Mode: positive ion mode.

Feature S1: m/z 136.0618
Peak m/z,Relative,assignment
92.0251,13,C4H2N3+ (CH4N2 lost)
94.0403,8,C4H4N3+ (CH2N2 lost)
109.0515,5,C4H5N4+ (HCN lost)
119.0355,100,C5H3N4+ (NH3 lost)
120.0403,7,
136.0622,61,C5H6N5+ (precursor)
-> Composition C5H6N5+; not identified further. RT 0.3 min.

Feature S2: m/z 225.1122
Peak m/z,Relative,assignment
79.0566,15,
81.0685,10,
91.0554,50,
95.0487,13,C6H7O+ (C6H10O3 lost)
105.0416,10,
105.0698,96,C8H9+ (C4H8O4 lost)
107.0494,11,C7H7O+ (C5H10O3 lost)
115.0537,10,C9H7+ (C3H10O4 lost)
117.0684,17,
119.0491,14,C8H7O+ (C4H10O3 lost)
119.0858,100,C9H11+ (C3H6O4 lost)
121.0631,13,
123.0436,12,C7H7O2+ (C5H10O2 lost)
123.0806,19,C8H11O+ (C4H6O3 lost)
125.0606,16,C7H9O2+ (C5H8O2 lost)
128.0623,44,C10H8+•
129.0704,29,C10H9+ (C2H8O4 lost)
131.0829,12,
133.0647,19,C9H9O+ (C3H8O3 lost)
133.1012,44,C10H13+ (C2H4O4 lost)
137.0598,10,C8H9O2+ (C4H8O2 lost)
143.0862,24,C11H11+ (CH6O4 lost)
147.0455,12,
147.0804,77,C10H11O+ (C2H6O3 lost)
149.0960,14,C10H13O+ (C2H4O3 lost)
161.0953,33,C11H13O+ (CH2O2 + H2O lost)
165.0916,17,C10H13O2+ (C2H4O2 lost)
207.1018,19,C12H15O3+ (H2O lost)
-> Likely formula C12H16O4 ([M+H]+, ion C12H17O4+). RT 2.9 min.

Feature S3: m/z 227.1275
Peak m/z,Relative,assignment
79.0548,27,C6H7+ (C6H12O4 lost)
85.0658,11,C5H9O+ (*CC=CCCO)
91.0543,21,C7H7+ (C5H12O4 lost)
93.0702,41,C7H9+ (C5H10O4 lost)
95.0500,12,C6H7O+ (C6H12O3 lost)
97.0664,9,
105.0698,23,C8H9+ (C4H10O4 lost)
107.0501,26,C7H7O+ (C5H12O3 lost)
107.0852,47,C8H11+ (C4H8O4 lost)
109.0645,8,C7H9O+ (C5H10O3 lost)
111.0442,11,C6H7O2+ (C6H12O2 lost)
117.0702,13,C9H9+ (C3H10O4 lost)
119.0861,27,C9H11+ (C3H8O4 lost)
121.0641,19,C8H9O+ (C4H10O3 lost)
121.1003,20,C9H13+ (C3H6O4 lost)
129.0686,14,
130.0772,8,
131.0854,97,C10H11+ (C2H8O4 lost)
135.1166,9,C10H15+ (C2H4O4 lost)
137.0949,13,
145.1017,58,C11H13+ (CH6O4 lost)
147.0806,20,C10H11O+ (C2H8O3 lost)
149.0963,100,C10H13O+ (C2H6O3 lost)
163.1109,26,C11H15O+ (CH2O2 + H2O lost)
165.0920,17,C10H13O2+ (C2H6O2 lost)
167.1077,14,C10H15O2+ (*C1CCC(=O)C1CC=CCCO)
173.0956,9,C12H13O+ (3 H2O lost)
191.1068,20,C12H15O2+ (2 H2O lost)
-> [M+H]+, C12H18O4, O=C(O)CC1CCC(=O)C1CC=CCCO, 12-hydroxyjasmonic acid [level 2] Stereochemistry is not determined. RT 3.1 min.

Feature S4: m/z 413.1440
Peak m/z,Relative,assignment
81.0349,17,
85.0282,39,C4H5O2+
87.0084,17,C3H3O3+
97.0280,14,C5H5O2+
99.0438,10,C5H7O2+
105.0190,6,C3H5O4+
109.0278,21,C6H5O2+
115.0402,8,
117.0186,6,C4H5O4+
127.0391,67,C6H7O3+
129.0194,12,
137.0603,32,C8H9O2+
137.0939,5,
145.0513,15,
147.0448,17,C9H7O2+
147.0823,9,
159.0298,20,C6H7O5+
161.0979,7,
163.0762,14,C10H11O2+
165.0904,100,C10H13O2+
166.0958,11,
175.0737,10,
189.0380,5,
189.0908,11,C12H13O2+
202.1050,9,
207.1008,6,C12H15O3+
231.0454,7,
411.1996,5,
-> Likely formula C19H24O10 ([M+H]+, ion C19H25O10+). RT 3.3 min.
Candidates for C19H24O10 [M+H]+, with the chance of each: C=CCc1ccc(OC2OC(COC(=O)CC(=O)O)C(O)C(O)C2O)c(OC)c1 (0.15); other (0.85)

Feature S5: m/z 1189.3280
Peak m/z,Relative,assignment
287.0544,68,C15H11O6+
288.0586,12,
449.1067,100,C21H21O11+
450.1104,26,
595.1672,41,
596.1746,13,
597.1745,4,
-> Composition C54H61O30+; not identified further. RT 3.5 min.

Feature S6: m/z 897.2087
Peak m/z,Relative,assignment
287.0552,100,C15H11O6+
288.0585,17,
449.1074,39,C21H21O11+
450.1109,9,
469.1382,7,
-> Composition C42H41O22+; not identified further. RT 3.5 min.
Candidates for C21H20O11 [2M+H]+, with the chance of each: Luteolin-7-glucoside, O=c1cc(-c2ccc(O)c(O)c2)oc2cc(OC3OC(CO)C(O)C(O)C3O)cc(O)c12 (0.30); Luteolin-4'-O-glucoside, O=c1cc(-c2ccc(OC3OC(CO)C(O)C(O)C3O)c(O)c2)oc2cc(O)cc(O)c12 (0.06); kaempferol-7-O-hexoside, O=c1c(O)c(-c2ccc(O)cc2)oc2cc(OC3OC(CO)C(O)C(O)C3O)cc(O)c12 (0.04); Plantaginin, O=c1cc(-c2ccc(O)cc2)oc2cc(OC3OC(CO)C(O)C(O)C3O)c(O)c(O)c12 (0.04); other (0.56)

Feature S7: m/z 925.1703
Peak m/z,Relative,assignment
287.0560,100,C15H11O6+
288.0580,12,
463.0868,87,C21H19O12+
464.0918,17,
465.0897,6,
922.0115,52,
923.0099,10,
-> Composition C42H37O24+; not identified further. Likely class: Flavonoids. RT 3.6 min.

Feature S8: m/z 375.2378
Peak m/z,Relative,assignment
95.0872,7,
97.1031,5,
99.0815,8,C6H11O+
107.0854,16,C8H11+
111.0822,6,
121.1010,23,C9H13+
125.0927,4,
135.1177,13,C10H15+
137.1319,6,C10H17+
177.1641,100,C13H21+ (C6H14O7 lost)
178.1665,19,
195.1729,13,
213.1889,6,
271.0608,8,
-> C19H34O7, seen as [M+H]+. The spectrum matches Linarionoside B, CC1=C(CCC(C)OC2OC(CO)C(O)C(O)C2O)C(C)(C)CC(O)C1 (MSI level 2). No standard was run, so an isomer is possible. RT 3.6 min.

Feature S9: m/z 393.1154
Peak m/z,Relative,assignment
99.0809,4,C6H11O+
105.0708,4,C8H9+
237.0282,5,
271.0410,6,
307.1180,18,C16H19O6+ (CH3NaO3 lost)
323.0842,4,
349.1266,69,C16H22NaO7+ (CO2 lost)
350.1291,10,
351.1367,5,
393.1159,100,C17H22NaO9+ (precursor)
-> Likely formula C17H22O9 ([M+Na]+, ion C17H22NaO9+). RT 3.6 min.
Candidates for C17H22O9 [M+Na]+, with the chance of each: O=C(O)CC(=O)OCC1OC(OCCc2ccccc2)C(O)C(O)C1O (in silico) (0.16); other (0.84)

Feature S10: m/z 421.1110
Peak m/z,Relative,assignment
97.0296,4,
107.0853,5,C8H11+
115.0384,4,C5H7O3+
127.0395,7,C6H7O3+
135.1167,13,C10H15+
153.1272,7,C10H17O+
163.0413,7,
171.1382,4,C10H19O2+
173.0581,4,C9H10NaO2+
219.0166,6,
227.0522,10,C8H12NaO6+ (C10H10O4 lost)
237.0206,4,
271.0452,12,C11H11O8+ (C7H11NaO2 lost)
335.1087,13,
377.1208,52,C17H22NaO8+ (CO2 lost)
378.1242,7,
421.1102,100,C18H22NaO10+ (precursor)
-> Likely formula C18H22O10 ([M+Na]+, ion C18H22NaO10+). RT 4.0 min.

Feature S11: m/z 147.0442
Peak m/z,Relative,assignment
65.0401,10,
91.0545,100,C7H7+ (C2O2 lost)
92.0574,11,
119.0495,40,C8H7O+ (CO lost)
120.0549,4,
129.0444,5,
147.0452,6,C9H7O2+ (precursor)
-> Composition C9H7O2+; not identified further. RT 4.0 min.

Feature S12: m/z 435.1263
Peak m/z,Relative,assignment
147.0433,7,C9H7O2+
186.0658,7,
187.0720,4,
219.0158,5,
227.0516,6,
237.0281,8,
271.0418,10,C9H12NaO8+ (C10H12O2 lost)
349.1273,20,
350.1270,6,
373.1288,5,
391.1357,100,C18H24NaO8+ (CO2 lost)
392.1425,23,
393.1417,4,
435.1272,96,C19H24NaO10+ (precursor)
-> Likely formula C19H24O10 ([M+Na]+, ion C19H24NaO10+). RT 4.1 min.
Candidates for C19H24O10 [M+Na]+, with the chance of each: C=CCc1ccc(OC2OC(COC(=O)CC(=O)O)C(O)C(O)C2O)c(OC)c1 (0.34); other (0.66)

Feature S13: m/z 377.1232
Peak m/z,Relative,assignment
145.0283,13,C9H5O2+
151.0387,13,C8H7O3+
158.0724,9,
159.0802,7,C11H11O+
161.0601,16,C10H9O2+
162.0666,7,
171.0807,8,C12H11O+
175.0750,13,C11H11O2+
176.0463,8,
177.0550,22,C10H9O3+
177.0914,10,C11H13O2+
186.0682,8,
187.0754,13,C12H11O2+ (C7H10O6 lost)
188.0474,10,
188.0817,7,
189.0905,13,C12H13O2+ (C7H8O6 lost)
195.0819,7,
201.0910,100,C13H13O2+ (C6H8O6 lost)
202.0940,12,
203.1061,8,C13H15O2+ (C6H6O6 lost)
214.0620,13,C13H10O3+•
215.0713,7,C13H11O3+ (C6H10O5 lost)
227.1072,20,C15H15O2+ (C4H6O6 lost)
229.0867,12,C14H13O3+ (C5H8O5 lost)
231.1002,6,
232.0739,13,C13H12O4+•
255.1005,11,
273.1129,31,C16H17O4+ (C3H4O4 lost)
-> Likely formula C19H20O8 ([M+H]+, ion C19H21O8+). RT 4.1 min.

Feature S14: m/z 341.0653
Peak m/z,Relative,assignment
111.0438,17,C6H7O2+
122.0366,19,C7H6O2+•
123.0432,67,
133.0285,100,C8H5O2+
134.0350,27,
135.0437,30,C8H7O2+
136.0514,17,C8H8O2+•
139.0390,23,C7H7O3+
145.0282,35,C9H5O2+ (C9H8O5 lost)
147.0446,30,C9H7O2+ (C9H6O5 lost)
149.0223,32,
150.0308,72,C8H6O3+•
151.0363,27,
161.0233,51,C9H5O3+ (C9H8O4 lost)
163.0397,70,C9H7O3+ (C9H6O4 lost)
165.0697,17,C13H9+ (C5H4O7 lost)
167.0357,24,
173.0230,42,
177.0194,23,
177.0559,26,
180.0405,14,
187.0381,21,
193.0669,24,
221.0606,38,C15H9O2+ (C3H4O5 lost)
249.0546,48,C16H9O3+ (C2H4O4 lost)
267.0637,48,
295.0615,30,
323.0547,23,C18H11O6+ (H2O lost)
-> Likely formula C18H12O7 ([M+H]+, ion C18H13O7+). RT 4.2 min.
Candidates for C18H12O7 [M+H]+, with the chance of each: O=C1OC(=Cc2ccc(O)c(O)c2)C(O)=C(c2ccc(O)cc2)C1=O (0.41); O=C(O)C=Cc1ccc2c(c1)OC(=Cc1ccc(O)c(O)c1)C(=O)O2 (in silico) (0.03); other (0.56)

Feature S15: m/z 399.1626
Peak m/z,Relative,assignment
98.9740,5,
116.9854,4,
131.0023,3,
134.9968,3,
144.9795,2,
158.9976,4,
177.0070,8,
191.0233,5,
195.0187,4,
201.0070,3,
219.0175,6,
227.0559,4,C10H11O6+ (C7H17NaO3 lost)
237.0263,12,
243.0468,17,C8H12NaO7+ (C9H16O2 lost)
271.0426,6,C9H12NaO8+ (C8H16O lost)
287.0380,34,C9H12NaO9+ (C8H16 lost)
288.0389,4,
289.0514,10,
295.1530,3,
313.1610,12,
329.1241,3,C15H21O8+ (C2H7NaO lost)
347.1374,21,
348.1411,7,
355.1734,33,C16H28NaO7+ (CO2 lost)
356.1758,3,
365.1437,3,
389.1468,5,
399.1636,100,C17H28NaO9+ (precursor)
-> Likely formula C17H28O9 ([M+Na]+, ion C17H28NaO9+). RT 4.4 min.

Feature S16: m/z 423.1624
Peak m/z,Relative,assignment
93.0699,4,C7H9+
107.0852,13,C8H11+
135.1148,5,
163.0386,8,C9H7O3+
227.0564,5,
243.0427,5,
245.0647,16,
287.0362,17,
289.0158,6,
289.0529,100,C9H14NaO9+ (C10H14 lost)
290.0582,7,
353.1253,4,
371.1462,6,
379.1728,21,C18H28NaO7+ (CO2 lost)
380.1742,4,
423.1628,69,C19H28NaO9+ (precursor)
-> Likely formula C19H28O9 ([M+Na]+, ion C19H28NaO9+). RT 4.5 min.

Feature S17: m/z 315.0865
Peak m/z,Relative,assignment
117.0339,7,C8H5O+ (C9H10O5 lost)
135.0437,23,C8H7O2+ (C9H8O4 lost)
145.0285,16,C9H5O2+ (C8H10O4 lost)
163.0393,100,C9H7O3+ (C8H8O3 lost)
164.0419,9,
-> Likely formula C17H14O6 ([M+H]+, ion C17H15O6+). RT 4.7 min.
Candidates for C17H14O6 [M+H]+, with the chance of each: 3,4-Dihydroxycinnamoyl-(Z)-2-(3,4-dihydroxyphenyl)ethenol, O=C(C=Cc1ccc(O)c(O)c1)OC=Cc1ccc(O)c(O)c1 (0.27); O=C(C=Cc1ccc(O)c(O)c1)Cc1ccc(O)cc1C(=O)O (0.06); O=C(C=Cc1ccc(O)c(O)c1)OC=Cc1cc(O)cc(O)c1 (0.04); other (0.63)

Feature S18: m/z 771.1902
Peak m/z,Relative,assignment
375.1089,12,C19H19O8+
397.0897,100,C19H18NaO8+
398.0928,21,
-> Composition C38H36NaO16+; not identified further. RT 5.2 min.

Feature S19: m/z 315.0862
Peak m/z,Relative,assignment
168.0046,10,C7H4O5+•
186.0157,4,
272.0669,12,
300.0627,70,C16H12O6+•
301.0658,13,
315.0861,100,C17H15O6+ (precursor)
-> [M+H]+ of C17H14O6: Pectolinarigenin, COc1ccc(-c2cc(=O)c3c(O)c(OC)c(O)cc3o2)cc1, or an isomer much like it. Likely class: Flavonoids. RT 5.2 min.
Candidates for C17H14O6 [M+H]+, with the chance of each: Pectolinarigenin, COc1ccc(-c2cc(=O)c3c(O)c(OC)c(O)cc3o2)cc1 (0.47); ladanein, COc1ccc(-c2cc(=O)c3c(O)c(O)c(OC)cc3o2)cc1 (0.07); other (0.46)

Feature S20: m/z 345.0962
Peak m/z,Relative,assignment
213.0404,6,C9H9O6+ (C9H8O lost)
240.0774,16,
284.0668,4,
312.0628,72,C17H12O6+•
313.0670,12,
315.0501,88,C16H11O7+ (C2H6 lost)
316.0531,14,
330.0730,22,C17H14O7+•
331.0773,4,
345.0974,100,C18H17O7+ (precursor)
-> C18H16O7, [M+H]+: Nevadensin or an isomer (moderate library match). COc1ccc(-c2cc(=O)c3c(O)c(OC)c(O)c(OC)c3o2)cc1. RT 5.4 min.

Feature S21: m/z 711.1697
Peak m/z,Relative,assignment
345.0968,11,C18H17O7+
367.0794,100,C18H16NaO7+
368.0833,20,
-> Composition C36H32NaO14+; not identified further. RT 5.5 min.

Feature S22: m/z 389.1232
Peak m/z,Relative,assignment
197.0087,4,C8H5O6+ (C12H16O2 lost)
341.0654,31,C18H13O7+ (C2H8O lost)
342.0687,7,
356.0883,6,
359.0762,100,C18H15O8+ (C2H6 lost)
360.0796,19,
373.0910,6,C19H17O8+ (CH4 lost)
374.0988,14,C19H18O8+•
389.1233,64,C20H21O8+ (precursor)
-> Level 2: 5-Demethylnobiletin | C20H20O8 | [M+H]+ | COc1ccc(-c2cc(=O)c3c(O)c(OC)c(OC)c(OC)c3o2)cc1OC. RT 5.9 min.

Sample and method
Source given for the study: food metagenome
MS platform: maXis
Preparation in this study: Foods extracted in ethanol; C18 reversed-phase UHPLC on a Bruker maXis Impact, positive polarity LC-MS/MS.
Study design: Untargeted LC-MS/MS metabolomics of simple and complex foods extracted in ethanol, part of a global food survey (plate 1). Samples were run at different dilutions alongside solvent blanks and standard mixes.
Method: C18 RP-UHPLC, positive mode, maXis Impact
Extract: ethanol
Dose: 10x dilution
Material: food
Title: FOOD Project - Plate 1
Keywords: Global FoodOmics, plate_1, simple and complex
